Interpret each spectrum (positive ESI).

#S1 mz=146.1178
- 60.0813 (int. 355) [C3H10N+ loss of C4H6O2]
- 87.0443 (int. 604) [C4H7O2+ loss of C3H9N]
- 146.1177 (int. 999) [C7H16NO2+ precursor]
Annotation: The ion is C7H16NO2+. Observed at 9.5 min.
Structure candidates for C7H16NO2 [M]+, most likely first: Deoxycarnitine, C[N+](C)(C)CCCC(=O)O, p=21%; Acetylcholine, CC(=O)OCC[N+](C)(C)C, p=21%; none of these, p=58%

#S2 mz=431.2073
- 69.0340 (int. 33)
- 107.0856 (int. 43) [C8H11+]
- 117.0700 (int. 478) [C9H9+]
- 119.0857 (int. 999) [C9H11+]
- 133.0649 (int. 107) [C9H9O+]
- 135.0806 (int. 324) [C9H11O+]
- 151.0755 (int. 34)
Annotation: Ion formula probably C24H31O7+. Observed at 9.5 min.

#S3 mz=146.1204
- 60.0813 (int. 349) [C3H10N+ loss of C4H6O2]
- 87.0442 (int. 580) [C4H7O2+ loss of C3H9N]
- 146.1177 (int. 999) [C7H16NO2+ precursor]
Annotation: The ion is C7H16NO2+. Observed at 9.5 min.

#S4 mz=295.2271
- 55.0185 (int. 206) [C3H3O+]
- 55.0548 (int. 174) [C4H7+]
- 67.0547 (int. 323) [C5H7+]
- 69.0703 (int. 122) [C5H9+]
- 71.0860 (int. 252) [C5H11+]
- 79.0546 (int. 169) [C6H7+]
- 81.0702 (int. 370) [C6H9+]
- 83.0493 (int. 126) [C5H7O+]
- 83.0858 (int. 208) [C6H11+]
- 85.1014 (int. 155) [C6H13+]
- 91.0544 (int. 113) [C7H7+]
- 93.0702 (int. 273) [C7H9+]
- 95.0857 (int. 288) [C7H11+]
- 97.0650 (int. 125) [C6H9O+]
- 97.1013 (int. 133) [C7H13+]
- 99.0806 (int. 174) [C6H11O+]
- 105.0702 (int. 102) [C8H9+]
- 107.0857 (int. 209) [C8H11+]
- 109.1014 (int. 204) [C8H13+]
- 111.0806 (int. 586) [C7H11O+]
- 113.0961 (int. 143) [C7H13O+]
- 119.0855 (int. 154) [C9H11+]
- 121.1014 (int. 210) [C9H13+]
- 133.1013 (int. 226) [C10H13+]
- 135.1171 (int. 150) [C10H15+]
- 139.1119 (int. 113) [C9H15O+]
- 147.1172 (int. 227) [C11H15+]
- 149.0965 (int. 105) [C10H13O+]
- 149.1323 (int. 160) [C11H17+]
- 151.1121 (int. 253) [C10H15O+]
- 161.1331 (int. 123) [C12H17+]
- 163.1121 (int. 112) [C11H15O+]
- 165.1279 (int. 235) [C11H17O+]
- 259.2067 (int. 184) [C18H27O+ loss of 2 H2O]
- 277.2168 (int. 999) [C18H29O2+ loss of H2O]
- 295.2266 (int. 343) [C18H31O3+ precursor]
Annotation: The ion is C18H31O3+. Observed at 9.5 min.

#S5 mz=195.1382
- 55.0548 (int. 115) [C4H7+]
- 57.0704 (int. 116) [C4H9+]
- 67.0547 (int. 631) [C5H7+]
- 69.0703 (int. 150) [C5H9+]
- 71.0495 (int. 92) [C4H7O+]
- 79.0545 (int. 336) [C6H7+]
- 81.0338 (int. 351) [C5H5O+]
- 81.0702 (int. 999) [C6H9+]
- 83.0495 (int. 179) [C5H7O+]
- 83.0858 (int. 187) [C6H11+]
- 85.0651 (int. 65) [C5H9O+]
- 89.0600 (int. 109)
- 91.0544 (int. 287) [C7H7+]
- 93.0701 (int. 683) [C7H9+]
- 95.0494 (int. 95) [C6H7O+]
- 95.0856 (int. 427) [C7H11+]
- 97.0649 (int. 167) [C6H9O+ loss of C6H10O]
- 105.0700 (int. 92) [C8H9+ loss of C4H10O2]
- 107.0857 (int. 343) [C8H11+ loss of C4H8O2]
- 109.1013 (int. 100) [C8H13+ loss of C4H6O2]
- 111.0807 (int. 140) [C7H11O+ loss of C5H8O]
- 112.9670 (int. 202)
- 117.0700 (int. 202) [C9H9+ loss of C3H10O2]
- 121.0649 (int. 250) [C8H9O+ loss of C4H10O]
- 121.1015 (int. 248) [C9H13+ loss of C3H6O2]
- 131.0858 (int. 201) [C10H11+ loss of C2H8O2]
- 133.1014 (int. 457) [C10H13+ loss of C2H6O2]
- 135.0806 (int. 107) [C9H11O+ loss of C3H8O]
- 135.1170 (int. 490) [C10H15+ loss of C2H4O2]
- 138.0665 (int. 84)
- 149.1327 (int. 471) [C11H17+ loss of CH2O2]
- 153.9791 (int. 67)
- 159.1171 (int. 362) [C12H15+ loss of 2 H2O]
- 177.1279 (int. 282) [C12H17O+ loss of H2O]
- 177.1642 (int. 192)
- 195.1381 (int. 591) [C12H19O2+ precursor]
Annotation: The ion is C12H19O2+. Observed at 9.5 min.

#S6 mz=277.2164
- 55.0184 (int. 72) [C3H3O+]
- 55.0548 (int. 103) [C4H7+]
- 67.0546 (int. 153) [C5H7+]
- 69.0701 (int. 61) [C5H9+]
- 70.0658 (int. 53)
- 71.0860 (int. 59) [C5H11+]
- 79.0545 (int. 146) [C6H7+]
- 81.0701 (int. 222) [C6H9+]
- 83.0857 (int. 111) [C6H11+]
- 91.0544 (int. 82) [C7H7+]
- 93.0701 (int. 292) [C7H9+]
- 95.0860 (int. 165) [C7H11+]
- 99.0805 (int. 53) [C6H11O+]
- 105.0698 (int. 93) [C8H9+]
- 107.0857 (int. 279) [C8H11+]
- 109.1016 (int. 160) [C8H13+]
- 111.0808 (int. 234) [C7H11O+]
- 119.0857 (int. 126) [C9H11+]
- 121.1015 (int. 227) [C9H13+]
- 123.0803 (int. 49)
- 133.1012 (int. 141) [C10H13+]
- 135.1172 (int. 301) [C10H15+]
- 137.0961 (int. 69) [C9H13O+]
- 137.1333 (int. 43)
- 145.1012 (int. 49) [C11H13+]
- 147.1171 (int. 150) [C11H15+]
- 149.0960 (int. 53) [C10H13O+]
- 149.1331 (int. 159) [C11H17+]
- 151.1124 (int. 65) [C10H15O+]
- 161.1326 (int. 61) [C12H17+]
- 163.1125 (int. 64) [C11H15O+]
- 163.1483 (int. 65) [C12H19+]
- 175.1474 (int. 49)
- 241.1961 (int. 49) [C18H25+ loss of 2 H2O]
- 259.2057 (int. 100) [C18H27O+ loss of H2O]
- 277.2166 (int. 999) [C18H29O2+ precursor]
Annotation: C18H28O2, seen as [M+H]+: FA 18:4. Belongs to fatty acid. Possibly an in-source product of S4. Observed at 9.5 min.

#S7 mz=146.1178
- 60.0813 (int. 346) [C3H10N+ loss of C4H6O2]
- 87.0443 (int. 595) [C4H7O2+ loss of C3H9N]
- 146.1178 (int. 999) [C7H16NO2+ precursor]
Annotation: The ion is C7H16NO2+. Observed at 9.6 min.
Structure candidates for C7H16NO2 [M]+, most likely first: Deoxycarnitine, C[N+](C)(C)CCCC(=O)O, p=21%; Acetylcholine, CC(=O)OCC[N+](C)(C)C, p=21%; none of these, p=58%

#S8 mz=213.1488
- 55.0548 (int. 141) [C4H7+]
- 57.0341 (int. 81) [C3H5O+]
- 57.0705 (int. 205) [C4H9+]
- 67.0547 (int. 768) [C5H7+]
- 69.0704 (int. 240) [C5H9+]
- 71.0496 (int. 81) [C4H7O+]
- 79.0546 (int. 249) [C6H7+]
- 81.0702 (int. 999) [C6H9+]
- 83.0493 (int. 112) [C5H7O+]
- 83.0858 (int. 260) [C6H11+]
- 85.0650 (int. 95) [C5H9O+]
- 91.0544 (int. 145) [C7H7+]
- 93.0701 (int. 650) [C7H9+]
- 95.0856 (int. 300) [C7H11+]
- 97.0650 (int. 157) [C6H9O+]
- 97.1016 (int. 83) [C7H13+]
- 107.0857 (int. 431) [C8H11+]
- 109.1012 (int. 93) [C8H13+]
- 111.0806 (int. 142) [C7H11O+]
- 117.0702 (int. 123) [C9H9+ loss of C3H12O3]
- 121.0076 (int. 169)
- 121.1013 (int. 248) [C9H13+ loss of C3H8O3]
- 130.9630 (int. 81)
- 131.0857 (int. 135) [C10H11+ loss of C2H10O3]
- 133.1015 (int. 210) [C10H13+ loss of C2H8O3]
- 135.1170 (int. 273) [C10H15+ loss of C2H6O3]
- 139.0182 (int. 111)
- 148.9735 (int. 67)
- 149.1328 (int. 732) [C11H17+ loss of CH2O2 + H2O]
- 159.1171 (int. 336) [C12H15+ loss of 3 H2O]
- 167.1433 (int. 93) [C11H19O+ loss of CH2O2]
- 171.1382 (int. 66) [C10H19O2+ loss of C2H2O]
- 172.0189 (int. 124)
- 177.1279 (int. 172) [C12H17O+ loss of 2 H2O]
- 189.9762 (int. 73)
- 195.1382 (int. 321) [C12H19O2+ loss of H2O]
Annotation: The ion is C12H21O3+. Observed at 9.6 min.

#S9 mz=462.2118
- 69.0339 (int. 171) [C4H5O+]
- 81.0337 (int. 24)
- 83.0493 (int. 45) [C5H7O+]
- 85.0286 (int. 34)
- 107.0857 (int. 40)
- 111.0442 (int. 60) [C6H7O2+]
- 119.0857 (int. 999) [C9H11+]
- 121.0652 (int. 23)
- 129.0548 (int. 93) [C6H9O3+]
- 131.0493 (int. 28)
- 133.0648 (int. 64) [C9H9O+]
- 135.0806 (int. 163) [C9H11O+]
- 147.0449 (int. 36)
- 147.0654 (int. 144) [C6H11O4+]
- 149.0600 (int. 159) [C9H9O2+]
- 165.0549 (int. 86) [C9H9O3+]
- 250.1127 (int. 24)
- 311.1125 (int. 76) [C15H19O7+]
- 445.1872 (int. 29)
Annotation: Likely formula C24H28O8 ([M+NH4]+, ion C24H32NO8+). Observed at 9.6 min.

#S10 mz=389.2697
- 81.0702 (int. 89) [C6H9+]
- 83.0859 (int. 69) [C6H11+]
- 85.0652 (int. 96) [C5H9O+]
- 93.0702 (int. 72) [C7H9+]
- 95.0857 (int. 147) [C7H11+]
- 107.0856 (int. 76) [C8H11+]
- 133.1014 (int. 96) [C10H13+]
- 143.0858 (int. 87) [C11H11+]
- 145.1014 (int. 99) [C11H13+]
- 157.1016 (int. 86) [C12H13+]
- 159.1169 (int. 99) [C12H15+]
- 169.1015 (int. 90) [C13H13+]
- 183.1167 (int. 118) [C14H15+]
- 185.1326 (int. 85) [C14H17+]
- 193.1223 (int. 100) [C12H17O2+]
- 197.1336 (int. 83) [C15H17+]
- 199.1479 (int. 91) [C15H19+]
- 209.1331 (int. 114) [C16H17+]
- 211.1489 (int. 97) [C16H19+]
- 223.1478 (int. 91)
- 225.1278 (int. 91)
- 225.1638 (int. 91) [C17H21+]
- 227.1434 (int. 157) [C16H19O+]
- 235.1485 (int. 151)
- 243.1382 (int. 89) [C16H19O2+]
- 243.1758 (int. 68)
- 245.1534 (int. 250) [C16H21O2+]
- 253.1588 (int. 230)
- 271.1690 (int. 271) [C18H23O2+]
- 285.1853 (int. 100) [C19H25O2+]
- 317.2271 (int. 353) [C24H29+ loss of H8O4]
- 335.2385 (int. 787) [C24H31O+ loss of 3 H2O]
- 353.2483 (int. 999) [C24H33O2+ loss of 2 H2O]
- 353.2893 (int. 74)
- 371.2593 (int. 443) [C24H35O3+ loss of H2O]
- 389.2698 (int. 155) [C24H37O4+ precursor]
Annotation: The ion is C24H37O4+. Class: Steroids and steroid derivatives. Observed at 9.6 min.

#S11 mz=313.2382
- 55.0548 (int. 138) [C4H7+]
- 67.0547 (int. 290) [C5H7+]
- 69.0704 (int. 272) [C5H9+]
- 71.0859 (int. 167) [C5H11+]
- 79.0546 (int. 142) [C6H7+]
- 81.0702 (int. 384) [C6H9+]
- 83.0858 (int. 219) [C6H11+]
- 91.0543 (int. 161) [C7H7+]
- 93.0700 (int. 313) [C7H9+]
- 95.0858 (int. 385) [C7H11+]
- 97.0650 (int. 158) [C6H9O+]
- 97.1012 (int. 229) [C7H13+]
- 99.0805 (int. 145) [C6H11O+]
- 105.0701 (int. 161) [C8H9+]
- 107.0859 (int. 273) [C8H11+]
- 109.1014 (int. 423) [C8H13+]
- 111.0805 (int. 173) [C7H11O+]
- 119.0859 (int. 170) [C9H11+]
- 121.1015 (int. 315) [C9H13+]
- 123.0809 (int. 208) [C8H11O+]
- 125.0965 (int. 186) [C8H13O+]
- 133.1014 (int. 152) [C10H13+]
- 135.1168 (int. 219) [C10H15+]
- 137.0964 (int. 169) [C9H13O+]
- 139.1118 (int. 283) [C9H15O+]
- 147.1171 (int. 199) [C11H15+]
- 149.1327 (int. 220) [C11H17+]
- 151.1122 (int. 154) [C10H15O+]
- 155.1070 (int. 185)
- 161.1331 (int. 134) [C12H17+]
- 165.1282 (int. 112) [C11H17O+]
- 173.1176 (int. 167)
- 249.2213 (int. 145)
- 259.2066 (int. 144) [C18H27O+ loss of 3 H2O]
- 277.2168 (int. 999) [C18H29O2+ loss of 2 H2O]
- 295.2281 (int. 624) [C18H31O3+ loss of H2O]
Annotation: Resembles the [M+H-H2O]+ spectrum of FA 18:2;O3 (m/z 311.2217); the precursor differs by +H2. Ion formula C18H33O4+. Likely change: two more hydrogens (a reduced form). The formula is firmer than the structure. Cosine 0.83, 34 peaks. Observed at 9.6 min.

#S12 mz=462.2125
- 57.0341 (int. 26)
- 61.0290 (int. 20)
- 69.0340 (int. 269) [C4H5O+]
- 81.0338 (int. 33)
- 83.0494 (int. 49) [C5H7O+]
- 85.0285 (int. 46) [C4H5O2+]
- 91.0391 (int. 21)
- 99.0442 (int. 24)
- 107.0857 (int. 44) [C8H11+]
- 111.0442 (int. 56) [C6H7O2+]
- 119.0857 (int. 999) [C9H11+]
- 129.0548 (int. 99) [C6H9O3+]
- 133.0650 (int. 120) [C9H9O+]
- 135.0807 (int. 135) [C9H11O+]
- 147.0654 (int. 254) [C6H11O4+]
- 149.0600 (int. 136) [C9H9O2+]
- 165.0551 (int. 65) [C9H9O3+]
- 311.1133 (int. 42) [C15H19O7+]
Annotation: Likely formula C24H28O8 ([M+NH4]+, ion C24H32NO8+). Observed at 9.7 min.

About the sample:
Species: Bacteroides thetaiotaomicron
Acquired on: Q Exactive
This injection: method: C18 reverse phase, positive mode, Q Exactive; extract: C18 SPE, methanol-water (1:1); medium: PSB; time: 0 h; strain: VPI-5482; treatment: Beef extract
Data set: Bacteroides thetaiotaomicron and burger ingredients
